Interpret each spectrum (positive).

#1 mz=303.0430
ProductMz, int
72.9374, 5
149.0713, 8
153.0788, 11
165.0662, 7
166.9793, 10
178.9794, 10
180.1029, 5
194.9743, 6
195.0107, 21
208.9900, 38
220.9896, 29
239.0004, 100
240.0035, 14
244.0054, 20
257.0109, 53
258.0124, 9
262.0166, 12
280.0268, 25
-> No annotation. RT = 159 s

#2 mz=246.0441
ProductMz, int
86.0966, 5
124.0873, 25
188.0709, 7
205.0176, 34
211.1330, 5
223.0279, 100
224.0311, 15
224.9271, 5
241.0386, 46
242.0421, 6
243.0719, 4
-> Unassigned. RT = 159 s

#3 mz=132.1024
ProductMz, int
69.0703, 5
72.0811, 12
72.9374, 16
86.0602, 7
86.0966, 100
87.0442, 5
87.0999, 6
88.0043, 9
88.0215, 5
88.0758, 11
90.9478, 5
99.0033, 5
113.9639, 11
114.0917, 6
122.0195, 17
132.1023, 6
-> Ion C6H14NO2+, likely [M+H]+ of C6H13NO2; structure open. Class: Carboxylic acids and derivatives. Estimated probability 0.96. RT = 166 s.
Peak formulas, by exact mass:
  m/z 132.1023 precursor
  m/z 114.0917 C6H12NO+ (loss of H2O)
  m/z 88.0758 C4H10NO+ (loss of C2H4O)
  m/z 87.0442 C4H7O2+ (loss of C2H7N)
  m/z 86.0966 C5H12N+ (loss of CH2O2)
  m/z 86.0602 C4H8NO+ (loss of C2H6O)
  m/z 72.0811 C4H10N+ (loss of C2H4O2)
  m/z 69.0703 C5H9+ (loss of CH5NO2)
Ranked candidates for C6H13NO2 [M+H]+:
  Leucine, CC(C)CC(N)C(=O)O 28%
  Isoleucine, CCC(C)C(N)C(=O)O 12%
  Norleucine, CCCCC(N)C(=O)O 5%
  none of these 55%

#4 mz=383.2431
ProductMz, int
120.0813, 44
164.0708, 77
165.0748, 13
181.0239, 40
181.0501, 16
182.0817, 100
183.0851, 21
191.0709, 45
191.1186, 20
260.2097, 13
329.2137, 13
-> Not annotated. RT = 176 s

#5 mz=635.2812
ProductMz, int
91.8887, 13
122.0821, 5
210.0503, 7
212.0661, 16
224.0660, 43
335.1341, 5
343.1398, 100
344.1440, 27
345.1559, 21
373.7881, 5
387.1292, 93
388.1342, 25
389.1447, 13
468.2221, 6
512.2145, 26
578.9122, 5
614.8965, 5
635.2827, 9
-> No confident match or formula. RT = 201 s

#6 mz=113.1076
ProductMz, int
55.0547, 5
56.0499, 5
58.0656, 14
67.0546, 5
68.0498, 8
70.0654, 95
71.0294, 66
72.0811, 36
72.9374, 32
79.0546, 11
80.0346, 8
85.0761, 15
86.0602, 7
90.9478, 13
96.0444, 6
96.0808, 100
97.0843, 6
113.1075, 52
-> The ion is C6H13N2+. Estimated probability 1.00. RT = 213 s.
Peak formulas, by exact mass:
  m/z 113.1075 precursor
  m/z 96.0808 C6H10N+ (loss of NH3)
  m/z 85.0761 C4H9N2+ (loss of C2H4)
  m/z 72.0811 C4H10N+ (loss of C2H3N)
  m/z 70.0654 C4H8N+ (loss of C2H5N)
  m/z 68.0498 C4H6N+ (loss of C2H7N)
  m/z 67.0546 C5H7+ (loss of CH6N2)
  m/z 58.0656 C3H8N+ (loss of C3H5N)
  m/z 56.0499 C3H6N+ (loss of C3H7N)
  m/z 55.0547 C4H7+ (loss of C2H6N2)

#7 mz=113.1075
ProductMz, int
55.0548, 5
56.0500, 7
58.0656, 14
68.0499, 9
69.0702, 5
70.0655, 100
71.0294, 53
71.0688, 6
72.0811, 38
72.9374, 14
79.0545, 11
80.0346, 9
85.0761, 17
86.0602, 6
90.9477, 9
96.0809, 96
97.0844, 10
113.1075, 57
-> The ion is C6H13N2+. Estimated probability 1.00. RT = 234 s.
Peak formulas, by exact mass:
  m/z 113.1075 precursor
  m/z 96.0809 C6H10N+ (loss of NH3)
  m/z 85.0761 C4H9N2+ (loss of C2H4)
  m/z 72.0811 C4H10N+ (loss of C2H3N)
  m/z 70.0655 C4H8N+ (loss of C2H5N)
  m/z 69.0702 C5H9+ (loss of CH4N2)
  m/z 68.0499 C4H6N+ (loss of C2H7N)
  m/z 58.0656 C3H8N+ (loss of C3H5N)
  m/z 56.0500 C3H6N+ (loss of C3H7N)
  m/z 55.0548 C4H7+ (loss of C2H6N2)

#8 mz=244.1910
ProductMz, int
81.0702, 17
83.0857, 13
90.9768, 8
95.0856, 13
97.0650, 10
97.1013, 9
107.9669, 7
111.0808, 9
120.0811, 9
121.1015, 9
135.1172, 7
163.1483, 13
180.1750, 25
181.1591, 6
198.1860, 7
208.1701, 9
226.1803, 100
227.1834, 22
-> Ion C13H26NO3+, likely [M+H]+ of C13H25NO3; structure open. Class: Fatty Acyls. Estimated probability 0.94. RT = 238 s.
Peak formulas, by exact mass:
  m/z 226.1803 C13H24NO2+ (loss of H2O)
  m/z 208.1701 C13H22NO+ (loss of 2 H2O)
  m/z 198.1860 C12H24NO+ (loss of CH2O2)
  m/z 181.1591 C12H21O+ (loss of CH5NO2)
  m/z 180.1750 C12H22N+ (loss of CH2O2 + H2O)
  m/z 163.1483 C12H19+ (loss of CH7NO3)
  m/z 135.1172 C10H15+
  m/z 121.1015 C9H13+
  m/z 120.0811 C8H10N+
  m/z 111.0808 C7H11O+
  m/z 97.1013 C7H13+
  m/z 97.0650 C6H9O+
  m/z 95.0856 C7H11+
  m/z 83.0857 C6H11+
  m/z 81.0702 C6H9+
Ranked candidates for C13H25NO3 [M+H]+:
  13-amino-13-oxotridecanoic acid, NC(=O)CCCCCCCCCCCC(=O)O (in silico) 21%
  none of these 79%

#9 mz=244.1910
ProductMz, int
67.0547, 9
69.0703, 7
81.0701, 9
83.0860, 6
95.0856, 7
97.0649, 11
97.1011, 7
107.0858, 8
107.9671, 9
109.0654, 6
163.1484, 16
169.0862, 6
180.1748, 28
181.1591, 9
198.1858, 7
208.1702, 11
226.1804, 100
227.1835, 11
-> Ion C13H26NO3+, likely [M+H]+ of C13H25NO3; structure open. Class: Fatty Acyls. Estimated probability 0.95. RT = 249 s.
Peak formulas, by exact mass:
  m/z 226.1804 C13H24NO2+ (loss of H2O)
  m/z 208.1702 C13H22NO+ (loss of 2 H2O)
  m/z 198.1858 C12H24NO+ (loss of CH2O2)
  m/z 181.1591 C12H21O+ (loss of CH5NO2)
  m/z 180.1748 C12H22N+ (loss of CH2O2 + H2O)
  m/z 163.1484 C12H19+ (loss of CH7NO3)
  m/z 109.0654 C7H9O+
  m/z 107.0858 C8H11+
  m/z 97.1011 C7H13+
  m/z 97.0649 C6H9O+
  m/z 95.0856 C7H11+
  m/z 83.0860 C6H11+
  m/z 81.0701 C6H9+
  m/z 69.0703 C5H9+
  m/z 67.0547 C5H7+
Ranked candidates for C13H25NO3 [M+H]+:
  13-amino-13-oxotridecanoic acid, NC(=O)CCCCCCCCCCCC(=O)O (in silico) 21%
  none of these 79%

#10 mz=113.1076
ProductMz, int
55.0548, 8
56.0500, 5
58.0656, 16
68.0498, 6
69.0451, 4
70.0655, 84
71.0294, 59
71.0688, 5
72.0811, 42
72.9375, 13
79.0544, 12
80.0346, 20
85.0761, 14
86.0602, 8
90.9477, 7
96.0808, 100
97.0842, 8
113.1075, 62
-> The ion is C6H13N2+. Estimated probability 1.00. RT = 253 s.
Peak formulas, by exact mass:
  m/z 113.1075 precursor
  m/z 96.0808 C6H10N+ (loss of NH3)
  m/z 85.0761 C4H9N2+ (loss of C2H4)
  m/z 72.0811 C4H10N+ (loss of C2H3N)
  m/z 70.0655 C4H8N+ (loss of C2H5N)
  m/z 69.0451 C3H5N2+ (loss of C3H8)
  m/z 68.0498 C4H6N+ (loss of C2H7N)
  m/z 58.0656 C3H8N+ (loss of C3H5N)
  m/z 56.0500 C3H6N+ (loss of C3H7N)
  m/z 55.0548 C4H7+ (loss of C2H6N2)

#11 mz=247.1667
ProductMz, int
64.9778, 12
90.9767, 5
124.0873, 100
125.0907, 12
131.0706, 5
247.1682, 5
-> The ion is C12H19N6+. Estimated probability 0.92. RT = 263 s.
Peak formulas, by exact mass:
  m/z 247.1682 precursor
  m/z 124.0873 C6H10N3+

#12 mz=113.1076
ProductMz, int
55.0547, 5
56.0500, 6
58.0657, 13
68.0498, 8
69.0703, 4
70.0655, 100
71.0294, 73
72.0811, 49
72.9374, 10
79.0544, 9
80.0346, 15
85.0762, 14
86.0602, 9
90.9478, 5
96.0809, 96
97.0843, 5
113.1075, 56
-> The ion is C6H13N2+. Estimated probability 1.00. RT = 263 s.
Peak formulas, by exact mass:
  m/z 113.1075 precursor
  m/z 96.0809 C6H10N+ (loss of NH3)
  m/z 85.0762 C4H9N2+ (loss of C2H4)
  m/z 72.0811 C4H10N+ (loss of C2H3N)
  m/z 70.0655 C4H8N+ (loss of C2H5N)
  m/z 69.0703 C5H9+ (loss of CH4N2)
  m/z 68.0498 C4H6N+ (loss of C2H7N)
  m/z 58.0657 C3H8N+ (loss of C3H5N)
  m/z 56.0500 C3H6N+ (loss of C3H7N)
  m/z 55.0547 C4H7+ (loss of C2H6N2)

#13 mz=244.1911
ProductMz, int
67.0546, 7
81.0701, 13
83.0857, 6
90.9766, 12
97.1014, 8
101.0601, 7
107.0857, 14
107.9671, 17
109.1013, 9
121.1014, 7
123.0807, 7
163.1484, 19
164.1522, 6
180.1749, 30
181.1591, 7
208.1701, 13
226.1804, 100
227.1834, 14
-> Ion C13H26NO3+, likely [M+H]+ of C13H25NO3; structure open. Class: Fatty Acyls. Estimated probability 0.93. RT = 272 s.
Peak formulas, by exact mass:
  m/z 226.1804 C13H24NO2+ (loss of H2O)
  m/z 208.1701 C13H22NO+ (loss of 2 H2O)
  m/z 181.1591 C12H21O+ (loss of CH5NO2)
  m/z 180.1749 C12H22N+ (loss of CH2O2 + H2O)
  m/z 163.1484 C12H19+ (loss of CH7NO3)
  m/z 123.0807 C8H11O+
  m/z 121.1014 C9H13+
  m/z 109.1013 C8H13+
  m/z 107.0857 C8H11+
  m/z 101.0601 C5H9O2+
  m/z 97.1014 C7H13+
  m/z 83.0857 C6H11+
  m/z 81.0701 C6H9+
  m/z 67.0546 C5H7+
Ranked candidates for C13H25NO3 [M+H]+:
  13-amino-13-oxotridecanoic acid, NC(=O)CCCCCCCCCCCC(=O)O (in silico) 13%
  N-Undecanoylglycine, CCCCCCCCCCC(=O)NCC(=O)O 5%
  none of these 82%

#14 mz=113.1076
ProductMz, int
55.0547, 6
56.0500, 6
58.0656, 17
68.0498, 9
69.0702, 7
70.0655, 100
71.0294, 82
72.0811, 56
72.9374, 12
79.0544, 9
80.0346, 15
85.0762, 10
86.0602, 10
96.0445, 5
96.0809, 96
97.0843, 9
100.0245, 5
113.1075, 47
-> The ion is C6H13N2+. Estimated probability 1.00. RT = 274 s.
Peak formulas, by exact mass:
  m/z 113.1075 precursor
  m/z 96.0809 C6H10N+ (loss of NH3)
  m/z 85.0762 C4H9N2+ (loss of C2H4)
  m/z 72.0811 C4H10N+ (loss of C2H3N)
  m/z 70.0655 C4H8N+ (loss of C2H5N)
  m/z 69.0702 C5H9+ (loss of CH4N2)
  m/z 68.0498 C4H6N+ (loss of C2H7N)
  m/z 58.0656 C3H8N+ (loss of C3H5N)
  m/z 56.0500 C3H6N+ (loss of C3H7N)
  m/z 55.0547 C4H7+ (loss of C2H6N2)

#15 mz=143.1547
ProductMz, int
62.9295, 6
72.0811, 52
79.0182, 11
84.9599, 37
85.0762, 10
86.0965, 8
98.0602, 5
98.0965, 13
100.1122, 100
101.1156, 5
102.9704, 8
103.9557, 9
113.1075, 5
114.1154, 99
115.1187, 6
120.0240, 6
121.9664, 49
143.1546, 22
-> The ion is C8H19N2+. Estimated probability 0.90. RT = 283 s.
Peak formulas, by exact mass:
  m/z 143.1546 precursor
  m/z 113.1075 C6H13N2+ (loss of C2H6)
  m/z 100.1122 C6H14N+ (loss of C2H5N)
  m/z 98.0965 C6H12N+ (loss of C2H7N)
  m/z 86.0965 C5H12N+ (loss of C3H7N)
  m/z 85.0762 C4H9N2+ (loss of C4H10)
  m/z 72.0811 C4H10N+ (loss of C4H9N)

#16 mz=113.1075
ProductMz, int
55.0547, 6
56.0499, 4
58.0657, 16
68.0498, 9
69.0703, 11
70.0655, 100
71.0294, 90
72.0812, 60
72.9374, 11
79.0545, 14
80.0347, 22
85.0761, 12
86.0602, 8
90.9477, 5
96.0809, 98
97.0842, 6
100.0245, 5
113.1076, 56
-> The ion is C6H13N2+. Estimated probability 1.00. RT = 284 s.
Peak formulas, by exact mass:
  m/z 113.1076 precursor
  m/z 96.0809 C6H10N+ (loss of NH3)
  m/z 85.0761 C4H9N2+ (loss of C2H4)
  m/z 72.0812 C4H10N+ (loss of C2H3N)
  m/z 70.0655 C4H8N+ (loss of C2H5N)
  m/z 69.0703 C5H9+ (loss of CH4N2)
  m/z 68.0498 C4H6N+ (loss of C2H7N)
  m/z 58.0657 C3H8N+ (loss of C3H5N)
  m/z 56.0499 C3H6N+ (loss of C3H7N)
  m/z 55.0547 C4H7+ (loss of C2H6N2)

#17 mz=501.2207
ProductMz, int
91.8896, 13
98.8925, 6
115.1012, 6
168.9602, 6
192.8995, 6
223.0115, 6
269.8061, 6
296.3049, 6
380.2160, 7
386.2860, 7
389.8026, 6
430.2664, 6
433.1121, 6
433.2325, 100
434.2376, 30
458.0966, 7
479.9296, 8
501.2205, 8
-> Unknown. RT = 286 s

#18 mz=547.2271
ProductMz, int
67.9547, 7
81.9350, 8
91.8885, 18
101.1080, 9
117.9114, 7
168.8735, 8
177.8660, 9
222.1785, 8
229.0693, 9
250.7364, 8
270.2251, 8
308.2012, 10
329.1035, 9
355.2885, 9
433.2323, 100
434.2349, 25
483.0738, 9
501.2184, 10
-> Not annotated. RT = 286 s

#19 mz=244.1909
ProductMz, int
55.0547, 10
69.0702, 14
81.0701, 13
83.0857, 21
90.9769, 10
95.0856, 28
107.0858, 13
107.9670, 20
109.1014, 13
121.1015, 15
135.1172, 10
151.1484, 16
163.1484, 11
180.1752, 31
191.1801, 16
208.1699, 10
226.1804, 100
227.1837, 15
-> Ion C13H26NO3+, likely [M+H]+ of C13H25NO3; structure open. Class: Fatty Acyls. Estimated probability 0.93. RT = 288 s.
Peak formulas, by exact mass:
  m/z 226.1804 C13H24NO2+ (loss of H2O)
  m/z 208.1699 C13H22NO+ (loss of 2 H2O)
  m/z 180.1752 C12H22N+ (loss of CH2O2 + H2O)
  m/z 163.1484 C12H19+ (loss of CH7NO3)
  m/z 151.1484 C11H19+ (loss of C2H7NO3)
  m/z 135.1172 C10H15+
  m/z 121.1015 C9H13+
  m/z 109.1014 C8H13+
  m/z 107.0858 C8H11+
  m/z 95.0856 C7H11+
  m/z 83.0857 C6H11+
  m/z 81.0701 C6H9+
  m/z 69.0702 C5H9+
  m/z 55.0547 C4H7+
Ranked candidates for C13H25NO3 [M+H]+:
  13-amino-13-oxotridecanoic acid, NC(=O)CCCCCCCCCCCC(=O)O (in silico) 21%
  none of these 79%

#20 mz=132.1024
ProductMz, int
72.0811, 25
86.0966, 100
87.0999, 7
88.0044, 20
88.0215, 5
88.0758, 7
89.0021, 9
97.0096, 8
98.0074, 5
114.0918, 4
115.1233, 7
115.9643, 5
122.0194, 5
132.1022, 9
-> Ion C6H14NO2+, likely [M+H]+ of C6H13NO2; structure open. Class: Carboxylic acids and derivatives. Estimated probability 0.95. RT = 290 s.
Peak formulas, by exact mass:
  m/z 132.1022 precursor
  m/z 114.0918 C6H12NO+ (loss of H2O)
  m/z 88.0758 C4H10NO+ (loss of C2H4O)
  m/z 86.0966 C5H12N+ (loss of CH2O2)
  m/z 72.0811 C4H10N+ (loss of C2H4O2)
Ranked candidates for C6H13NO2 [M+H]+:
  Leucine, CC(C)CC(N)C(=O)O 13%
  Isoleucine, CCC(C)C(N)C(=O)O 6%
  Norleucine, CCCCC(N)C(=O)O 4%
  none of these 77%

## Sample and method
Organism or sample type: Homo sapiens
Mass spectrometer: Q Exactive
Preparation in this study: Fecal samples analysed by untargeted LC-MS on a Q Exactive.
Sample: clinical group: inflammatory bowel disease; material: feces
Study: IBD Stool Samples Metabolomics
Keywords: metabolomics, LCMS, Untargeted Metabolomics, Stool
